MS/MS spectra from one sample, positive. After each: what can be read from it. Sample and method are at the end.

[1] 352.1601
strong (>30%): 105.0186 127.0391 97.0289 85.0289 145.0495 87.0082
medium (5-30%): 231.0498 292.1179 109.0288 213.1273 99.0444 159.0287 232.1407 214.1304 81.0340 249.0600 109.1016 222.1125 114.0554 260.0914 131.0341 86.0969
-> C14H26NO9+; most likely C14H22O9 as [M+NH4]+. No structure assigned. Observed at 3.1 min.
Possible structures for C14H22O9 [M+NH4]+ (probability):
- CC(C)=CCOC1OC(COC(=O)CC(=O)O)C(O)C(O)C1O (in silico): 0.10
- C=CC(C)(C)OC1OC(COC(=O)CC(=O)O)C(O)C(O)C1O (in silico): 0.04
- none of these: 0.86
Peaks:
- 249.0600: C9H13O8+
- 222.1125: C12H16NO3+
- 159.0287: C6H7O5+
- 145.0495: C6H9O4+
- 131.0341: C5H7O4+
- 127.0391: C6H7O3+
- 109.1016: C8H13+
- 109.0288: C6H5O2+
- 105.0186: C3H5O4+
- 99.0444: C5H7O2+
- 97.0289: C5H5O2+
- 87.0082: C3H3O3+
- 85.0289: C4H5O2+
- 81.0340: C5H5O+

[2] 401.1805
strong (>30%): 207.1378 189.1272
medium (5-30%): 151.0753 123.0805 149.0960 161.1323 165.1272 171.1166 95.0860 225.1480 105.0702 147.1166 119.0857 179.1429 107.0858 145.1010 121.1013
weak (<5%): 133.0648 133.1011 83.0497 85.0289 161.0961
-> C19H29O9+; most likely C19H28O9 as [M+H]+. No structure assigned. Observed at 3.1 min.
Peaks:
- 225.1480: C13H21O3+
- 207.1378: C13H19O2+
- 189.1272: C13H17O+
- 179.1429: C12H19O+
- 171.1166: C13H15+
- 165.1272: C11H17O+
- 161.1323: C12H17+
- 151.0753: C9H11O2+
- 149.0960: C10H13O+
- 147.1166: C11H15+
- 145.1010: C11H13+
- 133.1011: C10H13+
- 133.0648: C9H9O+
- 123.0805: C8H11O+
- 121.1013: C9H13+
- 119.0857: C9H11+
- 107.0858: C8H11+
- 105.0702: C8H9+
- 95.0860: C7H11+

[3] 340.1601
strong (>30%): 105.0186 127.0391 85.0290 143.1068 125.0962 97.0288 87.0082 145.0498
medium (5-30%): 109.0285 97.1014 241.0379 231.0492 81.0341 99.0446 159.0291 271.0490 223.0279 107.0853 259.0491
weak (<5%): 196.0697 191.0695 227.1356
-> C13H26NO9+; most likely C13H22O9 as [M+NH4]+. No structure assigned. Observed at 3.1 min.
Peaks:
- 159.0291: C6H7O5+
- 145.0498: C6H9O4+
- 143.1068: C8H15O2+
- 127.0391: C6H7O3+
- 125.0962: C8H13O+
- 109.0285: C6H5O2+
- 107.0853: C8H11+
- 105.0186: C3H5O4+
- 99.0446: C5H7O2+
- 97.1014: C7H13+
- 97.0288: C5H5O2+
- 87.0082: C3H3O3+
- 85.0290: C4H5O2+
- 81.0341: C5H5O+

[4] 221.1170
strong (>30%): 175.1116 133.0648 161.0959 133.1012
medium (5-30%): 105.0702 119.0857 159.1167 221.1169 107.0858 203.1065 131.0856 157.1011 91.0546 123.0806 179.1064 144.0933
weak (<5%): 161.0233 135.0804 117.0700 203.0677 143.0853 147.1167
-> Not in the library, but it fragments like Terrecyclic Acid (C=C1C(=O)CC2C3CCC(C(=O)O)C12CC3(C)C) offset by -28.0313 = -C2H4. Ion C13H17O3+, neutral C13H16O3. The formula is firmer than the structure. Observed at 3.1 min.
Peaks:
- 221.1169: C13H17O3+ precursor
- 203.1065: C13H15O2+ (H2O lost)
- 179.1064: C11H15O2+ (C2H2O lost)
- 175.1116: C12H15O+ (CH2O2 lost)
- 161.0959: C11H13O+ (C2H4O2 lost)
- 159.1167: C12H15+ (CH2O3 lost)
- 157.1011: C12H13+ (CH2O2 + H2O lost)
- 147.1167: C11H15+ (C2H2O3 lost)
- 143.0853: C11H11+ (C2H6O3 lost)
- 133.1012: C10H13+ (C3H4O3 lost)
- 133.0648: C9H9O+ (C4H8O2 lost)
- 131.0856: C10H11+ (C3H6O3 lost)
- 123.0806: C8H11O+ (C5H6O2 lost)
- 119.0857: C9H11+
- 117.0700: C9H9+
- 107.0858: C8H11+
- 105.0702: C8H9+
- 91.0546: C7H7+

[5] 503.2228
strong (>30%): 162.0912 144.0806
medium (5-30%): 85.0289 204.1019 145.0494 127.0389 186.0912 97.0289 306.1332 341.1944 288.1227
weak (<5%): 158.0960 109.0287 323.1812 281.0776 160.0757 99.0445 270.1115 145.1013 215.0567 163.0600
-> C22H35N2O11+; most likely C22H31NO11 as [M+NH4]+. No structure assigned. Observed at 3.2 min.
Peaks:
- 306.1332: C16H20NO5+
- 204.1019: C12H14NO2+
- 186.0912: C12H12NO+
- 162.0912: C10H12NO+
- 158.0960: C11H12N+
- 145.0494: C6H9O4+
- 144.0806: C10H10N+
- 127.0389: C6H7O3+
- 97.0289: C5H5O2+
- 85.0289: C4H5O2+

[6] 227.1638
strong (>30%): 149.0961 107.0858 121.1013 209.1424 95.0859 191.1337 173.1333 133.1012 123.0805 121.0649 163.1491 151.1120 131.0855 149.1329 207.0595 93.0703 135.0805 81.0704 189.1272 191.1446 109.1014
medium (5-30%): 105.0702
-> C13H23O3+; most likely C13H22O3 as [M+H]+. No structure assigned. Observed at 3.2 min.
Peaks:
- 173.1333: C13H17+ (3 H2O lost)
- 163.1491: C12H19+ (CH2O2 + H2O lost)
- 151.1120: C10H15O+ (C3H8O2 lost)
- 149.1329: C11H17+ (C2H6O3 lost)
- 149.0961: C10H13O+ (C3H10O2 lost)
- 133.1012: C10H13+ (C3H10O3 lost)
- 131.0855: C10H11+ (C3H12O3 lost)
- 123.0805: C8H11O+
- 121.1013: C9H13+
- 121.0649: C8H9O+
- 109.1014: C8H13+
- 107.0858: C8H11+
- 105.0702: C8H9+
- 95.0859: C7H11+
- 93.0703: C7H9+
- 81.0704: C6H9+

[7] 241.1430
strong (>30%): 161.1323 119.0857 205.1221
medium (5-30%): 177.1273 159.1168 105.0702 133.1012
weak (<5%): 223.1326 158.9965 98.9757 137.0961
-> The ion is C13H21O4+. Observed at 3.2 min.
Peaks:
- 205.1221: C13H17O2+ (2 H2O lost)
- 177.1273: C12H17O+ (CH2O2 + H2O lost)
- 161.1323: C12H17+ (CH4O4 lost)
- 159.1168: C12H15+ (CH6O4 lost)
- 133.1012: C10H13+
- 119.0857: C9H11+
- 105.0702: C8H9+

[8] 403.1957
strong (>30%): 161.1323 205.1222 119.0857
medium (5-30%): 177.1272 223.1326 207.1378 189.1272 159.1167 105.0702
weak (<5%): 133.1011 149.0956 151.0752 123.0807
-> The ion is C19H31O9+. Observed at 3.2 min.
Peaks:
- 223.1326: C13H19O3+
- 207.1378: C13H19O2+
- 205.1222: C13H17O2+
- 189.1272: C13H17O+
- 177.1272: C12H17O+
- 161.1323: C12H17+
- 159.1167: C12H15+
- 119.0857: C9H11+
- 105.0702: C8H9+

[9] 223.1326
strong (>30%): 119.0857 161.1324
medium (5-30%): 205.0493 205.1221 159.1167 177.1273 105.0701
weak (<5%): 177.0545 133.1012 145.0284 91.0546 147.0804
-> The ion is C13H19O3+. Observed at 3.2 min.
Peaks:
- 205.1221: C13H17O2+ (H2O lost)
- 177.1273: C12H17O+ (CH2O2 lost)
- 161.1324: C12H17+ (CH2O3 lost)
- 159.1167: C12H15+ (CH2O2 + H2O lost)
- 133.1012: C10H13+ (C3H6O3 lost)
- 119.0857: C9H11+
- 105.0701: C8H9+

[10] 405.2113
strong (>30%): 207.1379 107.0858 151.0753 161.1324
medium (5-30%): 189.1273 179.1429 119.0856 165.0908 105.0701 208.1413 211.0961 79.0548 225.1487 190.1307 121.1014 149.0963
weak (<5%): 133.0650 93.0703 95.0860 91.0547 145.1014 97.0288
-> C19H33O9+; most likely C19H32O9 as [M+H]+. No structure assigned. Observed at 3.2 min.
Peaks:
- 225.1487: C13H21O3+
- 211.0961: C11H15O4+
- 207.1379: C13H19O2+
- 189.1273: C13H17O+
- 179.1429: C12H19O+
- 165.0908: C10H13O2+
- 161.1324: C12H17+
- 151.0753: C9H11O2+
- 149.0963: C10H13O+
- 133.0650: C9H9O+
- 121.1014: C9H13+
- 119.0856: C9H11+
- 107.0858: C8H11+
- 105.0701: C8H9+
- 79.0548: C6H7+

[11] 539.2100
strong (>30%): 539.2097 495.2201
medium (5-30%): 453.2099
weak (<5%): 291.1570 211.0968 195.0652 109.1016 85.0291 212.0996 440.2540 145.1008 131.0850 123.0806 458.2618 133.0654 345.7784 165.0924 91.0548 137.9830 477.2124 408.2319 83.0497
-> C24H36NaO12+; most likely C24H36O12 as [M+Na]+. No structure assigned. Observed at 3.2 min.
Peaks:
- 539.2097: C24H36NaO12+ precursor
- 495.2201: C23H36NaO10+ (CO2 lost)
- 453.2099: C21H34NaO9+ (C3H2O3 lost)
- 291.1570: C15H24NaO4+
- 211.0968: C11H15O4+
- 195.0652: C10H11O4+
- 145.1008: C11H13+
- 131.0850: C10H11+
- 109.1016: C8H13+
- 85.0291: C4H5O2+

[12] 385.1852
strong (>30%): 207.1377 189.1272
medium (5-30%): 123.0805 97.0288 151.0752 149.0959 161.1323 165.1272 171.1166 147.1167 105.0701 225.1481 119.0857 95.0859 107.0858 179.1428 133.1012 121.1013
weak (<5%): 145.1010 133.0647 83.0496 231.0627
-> C19H29O8+; most likely C19H28O8 as [M+H]+. No structure assigned. Observed at 3.3 min.
Peaks:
- 225.1481: C13H21O3+
- 207.1377: C13H19O2+
- 189.1272: C13H17O+
- 179.1428: C12H19O+
- 171.1166: C13H15+
- 165.1272: C11H17O+
- 161.1323: C12H17+
- 151.0752: C9H11O2+
- 149.0959: C10H13O+
- 147.1167: C11H15+
- 145.1010: C11H13+
- 133.1012: C10H13+
- 133.0647: C9H9O+
- 123.0805: C8H11O+
- 121.1013: C9H13+
- 119.0857: C9H11+
- 107.0858: C8H11+
- 105.0701: C8H9+
- 97.0288: C5H5O2+
- 95.0859: C7H11+

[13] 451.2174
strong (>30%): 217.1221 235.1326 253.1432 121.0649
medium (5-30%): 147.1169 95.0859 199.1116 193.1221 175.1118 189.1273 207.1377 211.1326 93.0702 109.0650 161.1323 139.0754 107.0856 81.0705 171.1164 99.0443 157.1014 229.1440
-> C20H35O11+; most likely C20H34O11 as [M+H]+. No structure assigned. Observed at 3.4 min.
Possible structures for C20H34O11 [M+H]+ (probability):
- CC(CC=CCC(C)C(CC(=O)O)OC1OC(CO)C(O)C(O)C1O)C(O)CC(=O)O: 0.24
- none of these: 0.76
Peaks:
- 253.1432: C14H21O4+
- 235.1326: C14H19O3+
- 229.1440: C12H21O4+
- 217.1221: C14H17O2+
- 211.1326: C12H19O3+
- 207.1377: C13H19O2+
- 199.1116: C14H15O+
- 193.1221: C12H17O2+
- 189.1273: C13H17O+
- 175.1118: C12H15O+
- 171.1164: C13H15+
- 161.1323: C12H17+
- 157.1014: C12H13+
- 147.1169: C11H15+
- 139.0754: C8H11O2+
- 121.0649: C8H9O+
- 109.0650: C7H9O+
- 107.0856: C8H11+
- 99.0443: C5H7O2+
- 95.0859: C7H11+
- 93.0702: C7H9+
- 81.0705: C6H9+

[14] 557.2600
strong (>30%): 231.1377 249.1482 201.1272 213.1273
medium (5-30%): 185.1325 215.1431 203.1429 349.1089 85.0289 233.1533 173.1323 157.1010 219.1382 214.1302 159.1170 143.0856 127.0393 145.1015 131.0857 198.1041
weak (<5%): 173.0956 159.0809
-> The ion is C27H41O12+. Observed at 3.4 min.
Peaks:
- 249.1482: C15H21O3+
- 233.1533: C15H21O2+
- 231.1377: C15H19O2+
- 219.1382: C14H19O2+
- 215.1431: C15H19O+
- 213.1273: C15H17O+
- 203.1429: C14H19O+
- 201.1272: C14H17O+
- 185.1325: C14H17+
- 173.1323: C13H17+
- 173.0956: C12H13O+
- 159.1170: C12H15+
- 159.0809: C11H11O+
- 157.1010: C12H13+
- 145.1015: C11H13+
- 143.0856: C11H11+
- 131.0857: C10H11+
- 127.0393: C6H7O3+
- 85.0289: C4H5O2+

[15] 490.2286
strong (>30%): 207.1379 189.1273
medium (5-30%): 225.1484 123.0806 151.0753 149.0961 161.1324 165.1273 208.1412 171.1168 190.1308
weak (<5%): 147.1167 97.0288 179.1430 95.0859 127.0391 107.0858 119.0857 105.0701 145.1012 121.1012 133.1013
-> C22H36NO11+; most likely C22H32O11 as [M+NH4]+. No structure assigned. Observed at 3.4 min.
Peaks:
- 225.1484: C13H21O3+
- 207.1379: C13H19O2+
- 189.1273: C13H17O+
- 179.1430: C12H19O+
- 171.1168: C13H15+
- 165.1273: C11H17O+
- 161.1324: C12H17+
- 151.0753: C9H11O2+
- 149.0961: C10H13O+
- 147.1167: C11H15+
- 123.0806: C8H11O+
- 97.0288: C5H5O2+

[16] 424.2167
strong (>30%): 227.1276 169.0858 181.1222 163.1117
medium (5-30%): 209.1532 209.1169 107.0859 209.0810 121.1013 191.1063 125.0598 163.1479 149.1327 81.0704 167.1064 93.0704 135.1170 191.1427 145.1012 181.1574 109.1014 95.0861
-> C18H34NO10+; most likely C18H30O10 as [M+NH4]+. No structure assigned. Observed at 3.4 min.
Peaks:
- 227.1276: C12H19O4+
- 209.1532: C13H21O2+
- 209.1169: C12H17O3+
- 209.0810: C11H13O4+
- 191.1427: C13H19O+
- 191.1063: C12H15O2+
- 181.1222: C11H17O2+
- 169.0858: C9H13O3+
- 167.1064: C10H15O2+
- 163.1479: C12H19+
- 163.1117: C11H15O+
- 149.1327: C11H17+
- 145.1012: C11H13+
- 135.1170: C10H15+
- 125.0598: C7H9O2+
- 121.1013: C9H13+
- 109.1014: C8H13+
- 107.0859: C8H11+
- 95.0861: C7H11+
- 93.0704: C7H9+
- 81.0704: C6H9+

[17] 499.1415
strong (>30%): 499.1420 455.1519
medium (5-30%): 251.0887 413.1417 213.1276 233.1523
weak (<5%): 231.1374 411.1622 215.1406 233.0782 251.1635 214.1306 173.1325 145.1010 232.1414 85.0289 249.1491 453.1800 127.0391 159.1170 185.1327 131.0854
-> C20H28NaO13+; most likely C20H28O13 as [M+Na]+. No structure assigned. Observed at 3.5 min.
Peaks:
- 499.1420: C20H28NaO13+ precursor
- 455.1519: C19H28NaO11+ (CO2 lost)
- 413.1417: C17H26NaO10+ (C3H2O3 lost)
- 411.1622: C18H28NaO9+ (C2O4 lost)
- 251.0887: C11H16NaO5+
- 233.1523: C13H22NaO2+
- 233.0782: C11H14NaO4+
- 231.1374: C15H19O2+
- 215.1406: C13H20NaO+
- 213.1276: C15H17O+
- 173.1325: C13H17+
- 145.1010: C11H13+

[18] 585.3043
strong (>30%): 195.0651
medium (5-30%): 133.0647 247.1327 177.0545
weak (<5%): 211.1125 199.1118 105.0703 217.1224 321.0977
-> No confident match or formula. Observed at 3.5 min.

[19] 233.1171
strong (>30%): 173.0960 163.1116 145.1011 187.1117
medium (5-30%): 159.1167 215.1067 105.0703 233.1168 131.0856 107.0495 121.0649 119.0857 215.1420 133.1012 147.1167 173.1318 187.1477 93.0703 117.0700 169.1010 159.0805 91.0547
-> Level 3: related to the [M+H-H2O]+ ion of Psilostachyin B, C=C1C(=O)OC2C1CCC(C)=C1CCC(=O)OC12C, with -C (-12.0000 Da). That gives C14H17O3+. Treat the relationship as a lead only. Observed at 3.6 min.
Peaks:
- 233.1168: C14H17O3+ precursor
- 215.1067: C14H15O2+ (H2O lost)
- 187.1117: C13H15O+ (CH2O2 lost)
- 173.0960: C12H13O+ (C2H4O2 lost)
- 169.1010: C13H13+ (CH2O2 + H2O lost)
- 163.1116: C11H15O+ (C3H2O2 lost)
- 159.1167: C12H15+ (C2H2O3 lost)
- 159.0805: C11H11O+ (C3H6O2 lost)
- 147.1167: C11H15+ (C3H2O3 lost)
- 145.1011: C11H13+ (C3H4O3 lost)
- 133.1012: C10H13+
- 131.0856: C10H11+
- 121.0649: C8H9O+
- 119.0857: C9H11+
- 117.0700: C9H9+
- 105.0703: C8H9+
- 93.0703: C7H9+
- 91.0547: C7H7+

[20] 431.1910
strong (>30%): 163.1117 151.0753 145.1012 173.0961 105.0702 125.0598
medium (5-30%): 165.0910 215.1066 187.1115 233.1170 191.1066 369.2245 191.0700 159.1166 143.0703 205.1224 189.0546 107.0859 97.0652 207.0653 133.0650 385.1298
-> C20H31O10+; most likely C20H30O10 as [M+H]+. No structure assigned. Observed at 3.6 min.
Peaks:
- 233.1170: C14H17O3+
- 215.1066: C14H15O2+
- 207.0653: C11H11O4+
- 205.1224: C13H17O2+
- 191.1066: C12H15O2+
- 191.0700: C11H11O3+
- 189.0546: C11H9O3+
- 187.1115: C13H15O+
- 173.0961: C12H13O+
- 165.0910: C10H13O2+
- 163.1117: C11H15O+
- 159.1166: C12H15+
- 151.0753: C9H11O2+
- 145.1012: C11H13+
- 143.0703: C7H11O3+
- 133.0650: C9H9O+
- 125.0598: C7H9O2+
- 107.0859: C8H11+
- 105.0702: C8H9+
- 97.0652: C6H9O+

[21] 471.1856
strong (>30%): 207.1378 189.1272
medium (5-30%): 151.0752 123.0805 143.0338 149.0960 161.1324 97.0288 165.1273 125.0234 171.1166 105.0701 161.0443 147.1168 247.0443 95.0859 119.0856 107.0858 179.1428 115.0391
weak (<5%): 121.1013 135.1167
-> The ion is C22H31O11+. Observed at 3.6 min.
Peaks:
- 247.0443: C9H11O8+
- 207.1378: C13H19O2+
- 189.1272: C13H17O+
- 179.1428: C12H19O+
- 171.1166: C13H15+
- 165.1273: C11H17O+
- 161.1324: C12H17+
- 161.0443: C6H9O5+
- 151.0752: C9H11O2+
- 149.0960: C10H13O+
- 147.1168: C11H15+
- 143.0338: C6H7O4+
- 135.1167: C10H15+
- 125.0234: C6H5O3+
- 123.0805: C8H11O+
- 121.1013: C9H13+
- 119.0856: C9H11+
- 115.0391: C5H7O3+
- 107.0858: C8H11+
- 105.0701: C8H9+
- 97.0288: C5H5O2+
- 95.0859: C7H11+

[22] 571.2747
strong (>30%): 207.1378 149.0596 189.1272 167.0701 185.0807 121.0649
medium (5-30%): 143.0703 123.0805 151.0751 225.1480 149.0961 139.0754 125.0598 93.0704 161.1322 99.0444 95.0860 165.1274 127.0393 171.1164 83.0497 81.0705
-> Ion formula probably C28H43O12+. Observed at 3.7 min.
Peaks:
- 225.1480: C13H21O3+
- 207.1378: C13H19O2+
- 189.1272: C13H17O+
- 185.0807: C9H13O4+
- 171.1164: C13H15+
- 167.0701: C9H11O3+
- 165.1274: C11H17O+
- 161.1322: C12H17+
- 151.0751: C9H11O2+
- 149.0961: C10H13O+
- 149.0596: C9H9O2+
- 143.0703: C7H11O3+
- 139.0754: C8H11O2+
- 127.0393: C6H7O3+
- 125.0598: C7H9O2+
- 123.0805: C8H11O+
- 121.0649: C8H9O+
- 99.0444: C5H7O2+
- 95.0860: C7H11+
- 93.0704: C7H9+
- 83.0497: C5H7O+
- 81.0705: C6H9+

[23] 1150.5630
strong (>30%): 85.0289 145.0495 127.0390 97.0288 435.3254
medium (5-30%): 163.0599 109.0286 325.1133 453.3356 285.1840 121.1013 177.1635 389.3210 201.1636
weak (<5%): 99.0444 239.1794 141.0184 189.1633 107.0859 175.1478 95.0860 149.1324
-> C54H88NO25+; most likely C54H84O25 as [M+NH4]+. No structure assigned. Observed at 3.7 min.
Peaks:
- 453.3356: C30H45O3+
- 435.3254: C30H43O2+
- 389.3210: C29H41+
- 325.1133: C12H21O10+
- 239.1794: C18H23+
- 201.1636: C15H21+
- 189.1633: C14H21+
- 177.1635: C13H21+
- 175.1478: C13H19+
- 163.0599: C6H11O5+
- 145.0495: C6H9O4+
- 141.0184: C6H5O4+
- 127.0390: C6H7O3+
- 121.1013: C9H13+
- 109.0286: C6H5O2+
- 107.0859: C8H11+
- 99.0444: C5H7O2+
- 97.0288: C5H5O2+
- 95.0860: C7H11+
- 85.0289: C4H5O2+

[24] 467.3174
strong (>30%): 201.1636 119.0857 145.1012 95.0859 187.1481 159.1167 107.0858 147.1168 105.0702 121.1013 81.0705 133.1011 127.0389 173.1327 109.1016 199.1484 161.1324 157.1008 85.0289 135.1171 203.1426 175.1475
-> The ion is C30H43O4+. Class: Prenol lipids. Observed at 3.7 min.
Peaks:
- 203.1426: C14H19O+
- 201.1636: C15H21+
- 199.1484: C15H19+
- 187.1481: C14H19+
- 175.1475: C13H19+
- 173.1327: C13H17+
- 161.1324: C12H17+
- 159.1167: C12H15+
- 157.1008: C12H13+
- 147.1168: C11H15+
- 145.1012: C11H13+
- 135.1171: C10H15+
- 133.1011: C10H13+
- 127.0389: C6H7O3+
- 121.1013: C9H13+
- 119.0857: C9H11+
- 109.1016: C8H13+
- 107.0858: C8H11+
- 105.0702: C8H9+
- 95.0859: C7H11+
- 85.0289: C4H5O2+
- 81.0705: C6H9+

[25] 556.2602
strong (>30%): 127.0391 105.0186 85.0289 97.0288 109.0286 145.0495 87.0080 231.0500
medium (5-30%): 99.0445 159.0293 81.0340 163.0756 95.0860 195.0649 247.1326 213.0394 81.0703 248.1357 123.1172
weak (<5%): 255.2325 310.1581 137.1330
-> C23H42NO14+; most likely C23H38O14 as [M+NH4]+. No structure assigned. Observed at 3.7 min.
Peaks:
- 255.2325: C16H31O2+
- 247.1326: C15H19O3+
- 231.0500: C9H11O7+
- 213.0394: C9H9O6+
- 195.0649: C10H11O4+
- 163.0756: C10H11O2+
- 159.0293: C6H7O5+
- 145.0495: C6H9O4+
- 127.0391: C6H7O3+
- 123.1172: C9H15+
- 109.0286: C6H5O2+
- 105.0186: C3H5O4+
- 99.0445: C5H7O2+
- 97.0288: C5H5O2+
- 95.0860: C7H11+
- 87.0080: C3H3O3+
- 85.0289: C4H5O2+
- 81.0703: C6H9+
- 81.0340: C5H5O+

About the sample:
Organism: Stachytarpheta cayennensis
Instrument: Q Exactive
Sample: extract: methanol-water (4:1); latitude and longitude as deposited: 21.63 N, 158.05 W; method: C18 reverse phase, positive mode, Q Exactive; material: plant
Dataset: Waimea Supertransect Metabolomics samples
